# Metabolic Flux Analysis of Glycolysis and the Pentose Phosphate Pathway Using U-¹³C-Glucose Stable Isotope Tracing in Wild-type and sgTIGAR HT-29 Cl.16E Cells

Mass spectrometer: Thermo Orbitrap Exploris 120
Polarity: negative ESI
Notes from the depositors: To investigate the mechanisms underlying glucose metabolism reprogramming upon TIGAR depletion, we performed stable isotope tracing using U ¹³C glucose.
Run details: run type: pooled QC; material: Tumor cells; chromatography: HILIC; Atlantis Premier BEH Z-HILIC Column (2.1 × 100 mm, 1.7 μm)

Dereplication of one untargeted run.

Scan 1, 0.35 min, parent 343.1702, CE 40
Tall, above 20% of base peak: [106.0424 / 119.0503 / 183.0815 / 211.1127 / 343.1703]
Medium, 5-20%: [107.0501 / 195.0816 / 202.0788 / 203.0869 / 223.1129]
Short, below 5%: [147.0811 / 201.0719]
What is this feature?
Ion C24H23O2-; neutral C24H24O2, RDBE 13; structure open.
Peaks: 343.1703 C24H23O2- precursor; 223.1129 C16H15O- loss of C8H8O; 211.1127 C15H15O- loss of C9H8O; 195.0816 C14H11O- loss of C10H12O; 183.0815 C13H11O- loss of C11H12O; 119.0503 C8H7O-; 107.0501 C7H7O-; 106.0424 C7H6O-•

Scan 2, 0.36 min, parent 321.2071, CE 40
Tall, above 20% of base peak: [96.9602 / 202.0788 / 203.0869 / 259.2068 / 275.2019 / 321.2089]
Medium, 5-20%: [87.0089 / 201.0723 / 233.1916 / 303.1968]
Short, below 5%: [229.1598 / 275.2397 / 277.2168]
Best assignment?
The ion is C19H29O4-. (p = 0.98).
Peaks: 321.2089 C19H29O4- precursor; 303.1968 C19H27O3- loss of H2O; 277.2168 C18H29O2- loss of CO2; 275.2019 C18H27O2- loss of CH2O2; 259.2068 C18H27O- loss of CH2O3; 233.1916 C16H25O- loss of C3H4O3; 229.1598 C16H21O- loss of C3H8O3; 87.0089 C3H3O3-

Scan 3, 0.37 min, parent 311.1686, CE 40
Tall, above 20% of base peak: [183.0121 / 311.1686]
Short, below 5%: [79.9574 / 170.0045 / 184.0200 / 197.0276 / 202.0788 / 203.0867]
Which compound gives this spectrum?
Likely formula C17H28O3S ([M-H]-, ion C17H27O3S-). Likely class: Benzene and substituted derivatives. (p = 0.98).
Structure candidates for C17H28O3S [M-H]-, most likely first: 0.13 4-undecan-3-ylbenzenesulfonic acid, CCCCCCCCC(CC)c1ccc(S(=O)(=O)O)cc1; 0.11 4-undecan-6-ylbenzenesulfonic acid, CCCCCC(CCCCC)c1ccc(S(=O)(=O)O)cc1; 0.07 C11-LAS, CCCCCCC(CCCC)c1ccc(S(=O)(=O)O)cc1; 0.07 4-undecan-2-ylbenzenesulfonic acid, CCCCCCCCCC(C)c1ccc(S(=O)(=O)O)cc1; 0.62 other
Peaks: 311.1686 C17H27O3S- precursor; 197.0276 C9H9O3S- loss of C8H18; 183.0121 C8H7O3S- loss of C9H20

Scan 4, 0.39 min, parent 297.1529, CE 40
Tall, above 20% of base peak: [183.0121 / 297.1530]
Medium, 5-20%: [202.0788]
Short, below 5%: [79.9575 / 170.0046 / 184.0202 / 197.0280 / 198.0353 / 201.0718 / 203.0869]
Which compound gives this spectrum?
Likely formula C16H26O3S ([M-H]-, ion C16H25O3S-). Likely class: Benzene and substituted derivatives. (p = 0.98).
Structure candidates for C16H26O3S [M-H]-, most likely first: 0.18 4-decan-3-ylbenzenesulfonic acid, CCCCCCCC(CC)c1ccc(S(=O)(=O)O)cc1; 0.07 4-decan-2-ylbenzenesulfonic acid, CCCCCCCCC(C)c1ccc(S(=O)(=O)O)cc1; 0.05 4-decylbenzenesulfonic acid, CCCCCCCCCCc1ccc(S(=O)(=O)O)cc1; 0.04 4-decan-5-ylbenzenesulfonic acid, CCCCCC(CCCC)c1ccc(S(=O)(=O)O)cc1; 0.04 C10-LAS, CCCCCCC(CCC)c1ccc(S(=O)(=O)O)cc1; 0.62 other
Peaks: 297.1530 C16H25O3S- precursor; 197.0280 C9H9O3S- loss of C7H16; 183.0121 C8H7O3S- loss of C8H18

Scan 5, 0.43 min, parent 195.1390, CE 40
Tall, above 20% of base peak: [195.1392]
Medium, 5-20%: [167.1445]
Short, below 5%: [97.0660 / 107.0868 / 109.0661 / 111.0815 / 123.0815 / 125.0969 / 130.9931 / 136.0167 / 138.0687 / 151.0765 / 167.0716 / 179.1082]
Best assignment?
The ion is C12H19O2-. (p = 1.00).
Peaks: 195.1392 C12H19O2- precursor; 179.1082 C11H15O2- loss of CH4; 167.1445 C11H19O- loss of CO; 151.0765 C9H11O2- loss of C3H8; 138.0687 C8H10O2-•; 125.0969 C8H13O- loss of C4H6O; 123.0815 C8H11O- loss of C4H8O; 111.0815 C7H11O- loss of C5H8O; 109.0661 C7H9O- loss of C5H10O; 107.0868 C8H11- loss of C4H8O2; 97.0660 C6H9O- loss of C6H10O

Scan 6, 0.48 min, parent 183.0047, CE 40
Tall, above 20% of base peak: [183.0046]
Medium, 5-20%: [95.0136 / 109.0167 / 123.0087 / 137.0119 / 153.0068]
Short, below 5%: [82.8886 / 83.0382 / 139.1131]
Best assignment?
[M-H]-, C6H4N2O5, O=[N+]([O-])c1ccc(O)c([N+](=O)[O-])c1, 2,4-Dinitrophenol [level 2].
Peaks: 183.0046 C6H3N2O5- precursor; 109.0167 C5H3NO2-•; 95.0136 C5H3O2- loss of CN2O3

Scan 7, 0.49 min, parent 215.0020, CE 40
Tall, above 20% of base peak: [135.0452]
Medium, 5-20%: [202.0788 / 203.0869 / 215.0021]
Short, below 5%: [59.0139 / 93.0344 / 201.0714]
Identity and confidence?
Likely formula C8H8O5S ([M-H]-, ion C8H7O5S-). Likely class: Organic sulfuric acids and derivatives. (p = 0.99).
Structure candidates for C8H8O5S [M-H]-, most likely first: 0.17 (5-ethenyl-2-hydroxyphenyl)oxidanesulfonic acid, C=Cc1ccc(O)c(OS(=O)(=O)O)c1; 0.83 other
Peaks: 215.0021 C8H7O5S- precursor; 135.0452 C8H7O2- loss of SO3

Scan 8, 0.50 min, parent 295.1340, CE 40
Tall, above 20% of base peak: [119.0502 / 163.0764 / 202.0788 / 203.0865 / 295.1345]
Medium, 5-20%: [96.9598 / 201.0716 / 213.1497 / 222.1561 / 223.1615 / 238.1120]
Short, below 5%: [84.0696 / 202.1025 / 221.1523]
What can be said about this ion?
Best ion formula, uncertain: C19H19O3-. (p = 0.67).
Peaks: 295.1345 C19H19O3- precursor; 163.0764 C10H11O2- loss of C9H8O; 119.0502 C8H7O- loss of C11H12O2
